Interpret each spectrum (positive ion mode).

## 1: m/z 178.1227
58.066 / 170 <C3H8N+>; 59.074 / 20;
91.054 / 100 <C7H7+ loss of C4H9NO>; 119.049 / 421 <C8H7O+ loss of C3H9N>;
120.053 / 18; 122.060 / 21 <C7H8NO+ loss of C4H8>;
149.023 / 86; 150.027 / 22;
172.952 / 24; 178.123 / 999 <C11H16NO+ (precursor)>
Result: The ion is C11H16NO+. (p = 1.00). It comes off at 478 s.
Chance of each structure for C11H16NO [M]+: (3-formylphenyl)methyl-trimethylazanium, C[N+](C)(C)Cc1cccc(C=O)c1, p=0.34; (2-formylphenyl)methyl-trimethylazanium, C[N+](C)(C)Cc1ccccc1C=O, p=0.27; trimethyl(phenacyl)azanium, C[N+](C)(C)CC(=O)c1ccccc1, p=0.16; (4-formylphenyl)methyl-trimethylazanium, C[N+](C)(C)Cc1ccc(C=O)cc1, p=0.04; none of these, p=0.19

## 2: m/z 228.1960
55.055 / 195 <C4H7+>; 67.055 / 258 <C5H7+>;
69.070 / 174 <C5H9+>; 81.070 / 390 <C6H9+>;
83.086 / 549 <C6H11+>; 93.070 / 138 <C7H9+>;
95.086 / 999 <C7H11+>; 97.101 / 282 <C7H13+>;
109.101 / 618 <C8H13+>; 119.086 / 169 <C9H11+>;
133.101 / 234 <C10H13+ loss of C3H13NO2>; 147.118 / 137 <C11H15+ loss of C2H11NO2>;
151.149 / 124 <C11H19+ loss of C2H7NO2>; 163.941 / 184;
175.148 / 789 <C13H19+ loss of 2 H2O + NH3>; 181.952 / 136;
193.159 / 314 <C13H21O+ loss of H2O + NH3>; 228.197 / 130 <C13H26NO2+ (precursor)>
Result: The ion is C13H26NO2+. Class: Fatty Acyls. (p = 1.00). It comes off at 460 s.

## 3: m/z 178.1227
58.066 / 193 <C3H8N+>; 91.054 / 106 <C7H7+ loss of C4H9NO>;
119.049 / 447 <C8H7O+ loss of C3H9N>; 120.053 / 21;
154.942 / 18; 172.952 / 36;
178.123 / 999 <C11H16NO+ (precursor)>
Result: The ion is C11H16NO+. Class: Benzene and substituted derivatives. (p = 1.00). It comes off at 404 s.
Chance of each structure for C11H16NO [M]+: (3-formylphenyl)methyl-trimethylazanium, C[N+](C)(C)Cc1cccc(C=O)c1, p=0.34; (2-formylphenyl)methyl-trimethylazanium, C[N+](C)(C)Cc1ccccc1C=O, p=0.27; trimethyl(phenacyl)azanium, C[N+](C)(C)CC(=O)c1ccccc1, p=0.16; (4-formylphenyl)methyl-trimethylazanium, C[N+](C)(C)Cc1ccc(C=O)cc1, p=0.04; none of these, p=0.19

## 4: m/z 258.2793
55.055 / 71 <C4H7+>; 57.070 / 64 <C4H9+>;
69.070 / 149 <C5H9+>; 83.086 / 130 <C6H11+>;
97.101 / 100 <C7H13+>; 240.269 / 999 <C16H34N+ loss of H2O>;
241.274 / 52; 258.279 / 242 <C16H36NO+ (precursor)>
Result: C16H36NO+; most likely C16H35NO as [M+H]+. No structure assigned. (p = 0.99). It comes off at 432 s.
Chance of each structure for C16H35NO [M+H]+: 1-aminohexadecan-2-ol, CCCCCCCCCCCCCCC(O)CN, p=0.22; CCCCCCCCCCCCC(O)CCCN (in silico), p=0.03; none of these, p=0.75

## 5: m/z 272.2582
86.060 / 71 <C4H8NO+>; 100.076 / 147 <C5H10NO+>;
254.248 / 999 <C16H32NO+ loss of H2O>; 255.251 / 92;
272.258 / 299 <C16H34NO2+ (precursor)>
Result: C16H34NO2+; most likely C16H33NO2 as [M+H]+. No structure assigned. (p = 0.81). It comes off at 473 s.
Chance of each structure for C16H33NO2 [M+H]+: CCCCCCCCCCCCN1CCOC(O)C1 (in silico), p=0.11; none of these, p=0.89

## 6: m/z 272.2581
59.061 / 59; 84.960 / 91;
95.086 / 61 <C7H11+>; 124.086 / 98;
137.110 / 48; 162.206 / 51;
192.911 / 171; 192.961 / 100;
210.922 / 204; 220.906 / 83;
220.992 / 188; 236.237 / 266 <C16H30N+ loss of 2 H2O>;
248.900 / 173; 254.247 / 999 <C16H32NO+ loss of H2O>;
255.251 / 109; 260.151 / 51;
266.911 / 97; 272.257 / 199 <C16H34NO2+ (precursor)>
Result: The ion is C16H34NO2+. (p = 0.98). It comes off at 395 s.

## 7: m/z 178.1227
58.066 / 153 <C3H8N+>; 91.054 / 81 <C7H7+ loss of C4H9NO>;
119.049 / 413 <C8H7O+ loss of C3H9N>; 172.953 / 24;
178.123 / 999 <C11H16NO+ (precursor)>
Result: The ion is C11H16NO+. Class: Benzene and substituted derivatives. (p = 1.00). It comes off at 415 s.
Chance of each structure for C11H16NO [M]+: (3-formylphenyl)methyl-trimethylazanium, C[N+](C)(C)Cc1cccc(C=O)c1, p=0.34; (2-formylphenyl)methyl-trimethylazanium, C[N+](C)(C)Cc1ccccc1C=O, p=0.27; trimethyl(phenacyl)azanium, C[N+](C)(C)CC(=O)c1ccccc1, p=0.16; (4-formylphenyl)methyl-trimethylazanium, C[N+](C)(C)Cc1ccc(C=O)cc1, p=0.04; none of these, p=0.19

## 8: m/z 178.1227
58.066 / 146 <C3H8N+>; 59.073 / 16;
91.054 / 100 <C7H7+ loss of C4H9NO>; 119.049 / 393 <C8H7O+ loss of C3H9N>;
172.953 / 20; 178.123 / 999 <C11H16NO+ (precursor)>
Result: The ion is C11H16NO+. (p = 1.00). It comes off at 457 s.
Chance of each structure for C11H16NO [M]+: (3-formylphenyl)methyl-trimethylazanium, C[N+](C)(C)Cc1cccc(C=O)c1, p=0.34; (2-formylphenyl)methyl-trimethylazanium, C[N+](C)(C)Cc1ccccc1C=O, p=0.27; trimethyl(phenacyl)azanium, C[N+](C)(C)CC(=O)c1ccccc1, p=0.16; (4-formylphenyl)methyl-trimethylazanium, C[N+](C)(C)Cc1ccc(C=O)cc1, p=0.04; none of these, p=0.19

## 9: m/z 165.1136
83.061 / 48 <C4H7N2+ loss of C4H6N2>; 107.060 / 761 <C6H7N2+ loss of C2H6N2>;
124.087 / 700 <C6H10N3+ loss of C2H3N>; 125.072 / 56;
125.082 / 42 <C5H9N4+ loss of C3H4>; 141.979 / 199;
142.967 / 72; 142.979 / 77;
148.087 / 999 <C8H10N3+ loss of NH3>; 149.071 / 62;
149.091 / 68; 165.114 / 441 <C8H13N4+ (precursor)>
Result: The ion is C8H13N4+. (p = 1.00). It comes off at 421 s.

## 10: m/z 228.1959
55.055 / 137 <C4H7+>; 57.070 / 138 <C4H9+>;
67.055 / 147 <C5H7+>; 69.070 / 263 <C5H9+>;
81.070 / 400 <C6H9+>; 83.086 / 296 <C6H11+>;
95.086 / 999 <C7H11+>; 97.101 / 159 <C7H13+>;
109.101 / 721 <C8H13+>; 128.951 / 300;
163.940 / 621; 175.149 / 770 <C13H19+ loss of 2 H2O + NH3>;
181.951 / 144; 186.955 / 239;
193.158 / 147 <C13H21O+ loss of H2O + NH3>; 209.153 / 146;
212.066 / 166; 228.196 / 143 <C13H26NO2+ (precursor)>
Result: The ion is C13H26NO2+. (p = 1.00). It comes off at 471 s.

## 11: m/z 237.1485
57.070 / 95 <C4H9+>; 109.065 / 154 <C7H9O+>;
173.133 / 103 <C13H17+ loss of CH2O2 + H2O>; 191.143 / 999 <C13H19O+ loss of CH2O2>;
192.147 / 75; 193.159 / 129 <C13H21O+ loss of CO2>;
213.922 / 88; 219.138 / 352 <C14H19O2+ loss of H2O>;
237.149 / 245 <C14H21O3+ (precursor)>
Result: C14H21O3+; most likely C14H20O3 as [M+H]+. No structure assigned. (p = 0.93). It comes off at 464 s.

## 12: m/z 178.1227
58.066 / 173 <C3H8N+>; 91.054 / 87 <C7H7+ loss of C4H9NO>;
119.049 / 444 <C8H7O+ loss of C3H9N>; 122.060 / 31 <C7H8NO+ loss of C4H8>;
172.952 / 26; 178.123 / 999 <C11H16NO+ (precursor)>
Result: The ion is C11H16NO+. Class: Benzene and substituted derivatives. (p = 1.00). It comes off at 467 s.
Chance of each structure for C11H16NO [M]+: (3-formylphenyl)methyl-trimethylazanium, C[N+](C)(C)Cc1cccc(C=O)c1, p=0.34; (2-formylphenyl)methyl-trimethylazanium, C[N+](C)(C)Cc1ccccc1C=O, p=0.27; trimethyl(phenacyl)azanium, C[N+](C)(C)CC(=O)c1ccccc1, p=0.16; (4-formylphenyl)methyl-trimethylazanium, C[N+](C)(C)Cc1ccc(C=O)cc1, p=0.04; none of these, p=0.19

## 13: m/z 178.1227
58.066 / 187 <C3H8N+>; 59.074 / 17;
91.054 / 98 <C7H7+ loss of C4H9NO>; 119.049 / 415 <C8H7O+ loss of C3H9N>;
172.953 / 28; 178.123 / 999 <C11H16NO+ (precursor)>
Result: The ion is C11H16NO+. Class: Benzene and substituted derivatives. (p = 1.00). It comes off at 436 s.
Chance of each structure for C11H16NO [M]+: (3-formylphenyl)methyl-trimethylazanium, C[N+](C)(C)Cc1cccc(C=O)c1, p=0.34; (2-formylphenyl)methyl-trimethylazanium, C[N+](C)(C)Cc1ccccc1C=O, p=0.27; trimethyl(phenacyl)azanium, C[N+](C)(C)CC(=O)c1ccccc1, p=0.16; (4-formylphenyl)methyl-trimethylazanium, C[N+](C)(C)Cc1ccc(C=O)cc1, p=0.04; none of these, p=0.19

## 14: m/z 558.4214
57.034 / 106 <C3H5O+>; 59.050 / 999 <C3H7O+>;
115.075 / 90 <C6H11O2+>; 117.091 / 361 <C6H13O2+>;
175.134 / 126 <C9H19O3+>
Result: C27H56O10, seen as [M+NH4]+; assigned to PPG (9), CC(O)COC(C)COC(C)COC(C)COC(C)COC(C)COC(C)COC(C)COC(C)CO. Class: Organooxygen compounds. (p = 0.97). It comes off at 476 s.
Chance of each structure for C27H56O10 [M+NH4]+: PPG (9), CC(O)COC(C)COC(C)COC(C)COC(C)COC(C)COC(C)COC(C)COC(C)CO, p=0.97; none of these, p=0.03

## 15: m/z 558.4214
57.034 / 80 <C3H5O+>; 59.050 / 999 <C3H7O+>;
117.091 / 380 <C6H13O2+>; 175.133 / 148 <C9H19O3+>;
233.175 / 46 <C12H25O4+>
Result: C27H56O10, seen as [M+NH4]+; assigned to PPG (9), CC(O)COC(C)COC(C)COC(C)COC(C)COC(C)COC(C)COC(C)COC(C)CO. Class: Organooxygen compounds. (p = 0.97). It comes off at 454 s.
Chance of each structure for C27H56O10 [M+NH4]+: PPG (9), CC(O)COC(C)COC(C)COC(C)COC(C)COC(C)COC(C)COC(C)COC(C)CO, p=0.97; none of these, p=0.03

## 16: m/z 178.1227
58.066 / 169 <C3H8N+>; 91.054 / 93 <C7H7+ loss of C4H9NO>;
119.049 / 440 <C8H7O+ loss of C3H9N>; 172.952 / 22;
178.123 / 999 <C11H16NO+ (precursor)>
Result: The ion is C11H16NO+. (p = 1.00). It comes off at 446 s.
Chance of each structure for C11H16NO [M]+: (3-formylphenyl)methyl-trimethylazanium, C[N+](C)(C)Cc1cccc(C=O)c1, p=0.34; (2-formylphenyl)methyl-trimethylazanium, C[N+](C)(C)Cc1ccccc1C=O, p=0.27; trimethyl(phenacyl)azanium, C[N+](C)(C)CC(=O)c1ccccc1, p=0.16; (4-formylphenyl)methyl-trimethylazanium, C[N+](C)(C)Cc1ccc(C=O)cc1, p=0.04; none of these, p=0.19

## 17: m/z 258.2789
55.055 / 65 <C4H7+>; 57.070 / 139 <C4H9+>;
69.070 / 180 <C5H9+>; 71.086 / 44 <C5H11+>;
83.086 / 157 <C6H11+>; 97.101 / 140 <C7H13+>;
240.269 / 999 <C16H34N+ loss of H2O>; 240.291 / 67;
258.278 / 237 <C16H36NO+ (precursor)>
Result: C16H36NO+; most likely C16H35NO as [M+H]+. No structure assigned. (p = 0.97). It comes off at 451 s.
Chance of each structure for C16H35NO [M+H]+: 1-aminohexadecan-2-ol, CCCCCCCCCCCCCCC(O)CN, p=0.22; CCCCCCCCCCCCC(O)CCCN (in silico), p=0.03; none of these, p=0.75

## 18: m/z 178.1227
58.066 / 179 <C3H8N+>; 59.073 / 18;
91.054 / 111 <C7H7+ loss of C4H9NO>; 119.049 / 434 <C8H7O+ loss of C3H9N>;
120.053 / 20; 172.952 / 41;
178.123 / 999 <C11H16NO+ (precursor)>
Result: The ion is C11H16NO+. (p = 1.00). It comes off at 425 s.
Chance of each structure for C11H16NO [M]+: (3-formylphenyl)methyl-trimethylazanium, C[N+](C)(C)Cc1cccc(C=O)c1, p=0.34; (2-formylphenyl)methyl-trimethylazanium, C[N+](C)(C)Cc1ccccc1C=O, p=0.27; trimethyl(phenacyl)azanium, C[N+](C)(C)CC(=O)c1ccccc1, p=0.16; (4-formylphenyl)methyl-trimethylazanium, C[N+](C)(C)Cc1ccc(C=O)cc1, p=0.04; none of these, p=0.19

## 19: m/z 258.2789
55.055 / 77 <C4H7+>; 57.071 / 69 <C4H9+>;
69.070 / 131 <C5H9+>; 71.086 / 52 <C5H11+>;
83.086 / 134 <C6H11+>; 97.101 / 96 <C7H13+>;
240.269 / 999 <C16H34N+ loss of H2O>; 241.272 / 89;
258.279 / 324 <C16H36NO+ (precursor)>
Result: C16H36NO+; most likely C16H35NO as [M+H]+. No structure assigned. (p = 0.99). It comes off at 422 s.
Chance of each structure for C16H35NO [M+H]+: 1-aminohexadecan-2-ol, CCCCCCCCCCCCCCC(O)CN, p=0.22; CCCCCCCCCCCCC(O)CCCN (in silico), p=0.03; none of these, p=0.75

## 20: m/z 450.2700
97.101 / 381 <C7H13+>; 125.096 / 531 <C8H13O+>;
135.081 / 58 <C9H11O+>; 153.091 / 57 <C9H13O2+>;
171.102 / 225 <C9H15O3+>; 189.112 / 620 <C9H17O4+>;
227.128 / 841 <C12H19O4+>; 228.132 / 43;
245.138 / 999 <C12H21O5+>; 269.922 / 48;
397.222 / 149 <C21H33O7+ loss of 2 H2O + NH3>; 415.232 / 363 <C21H35O8+ loss of H2O + NH3>
Result: Ion formula probably C21H40NO9+. It comes off at 433 s.

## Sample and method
Mass spectrometer: Q-Exactive plus
Run details: run type: blank
Data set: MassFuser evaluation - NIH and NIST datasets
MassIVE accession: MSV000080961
